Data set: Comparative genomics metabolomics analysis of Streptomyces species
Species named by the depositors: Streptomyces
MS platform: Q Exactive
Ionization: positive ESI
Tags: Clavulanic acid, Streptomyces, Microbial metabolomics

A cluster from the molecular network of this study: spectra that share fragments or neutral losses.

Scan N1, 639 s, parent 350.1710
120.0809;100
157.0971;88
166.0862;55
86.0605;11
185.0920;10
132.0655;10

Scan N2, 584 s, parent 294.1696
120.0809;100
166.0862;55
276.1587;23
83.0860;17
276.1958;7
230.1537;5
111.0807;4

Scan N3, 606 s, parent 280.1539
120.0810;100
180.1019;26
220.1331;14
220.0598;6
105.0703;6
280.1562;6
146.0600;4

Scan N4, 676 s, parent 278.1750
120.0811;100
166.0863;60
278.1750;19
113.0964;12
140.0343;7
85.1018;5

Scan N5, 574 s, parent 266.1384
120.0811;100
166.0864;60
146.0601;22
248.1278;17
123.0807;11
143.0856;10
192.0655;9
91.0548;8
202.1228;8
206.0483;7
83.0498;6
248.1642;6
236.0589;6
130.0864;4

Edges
N1 vs N4: delta m/z 71.9960, +CN2O2
N2 vs N4: delta m/z 15.9947, +O
N2 vs N5: delta m/z 28.0312, +C2H4
N3 vs N5: delta m/z 14.0155, +CH2

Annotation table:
N4: C16H23NO3, seen as [M+H]+. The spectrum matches Phe-C7:0, CCCCCCC(=O)NC(Cc1ccccc1)C(=O)O (MSI level 2).
N1: Likely formula C17H23N3O5 ([M+H]+, ion C17H24N3O5+). Likely class: Carboxylic acids and derivatives.
N2: Fragment formulas: 166.0862 C9H12NO2+, 120.0809 C8H10N+, 83.0860 C6H11+. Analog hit: 3-hydroxyundecanoyl phenylalanine | CCCCCCCCC(O)CC(=O)NC(Cc1ccccc1)C(=O)O | [M+H]+ | delta -56.0626 | -C4H8. Ion C16H24NO4+, neutral C16H23NO4. Probably C4H8 fewer (shorter chain); the site is not known. The formula is firmer than the structure.
N5: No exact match. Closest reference: 3-hydroxynonanoyl phenylalanine, CCCCCCC(O)CC(=O)NC(Cc1ccccc1)C(=O)O ([M+H]+ 322.2013), shifted by -56.0626 (-C4H8). Ion C14H20NO4+, neutral C14H19NO4. The formula is firmer than the structure.
N3: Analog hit: 3-hydroxypentanoyl phenylalanine | CCC(O)CC(=O)NC(Cc1ccccc1)C(=O)O | [M+H]+ | delta +14.0157 | +CH2. So [M+H]+ of C15H21NO4. Likely change: one more CH2 (methylated form or homolog). The scaffold is a hypothesis.
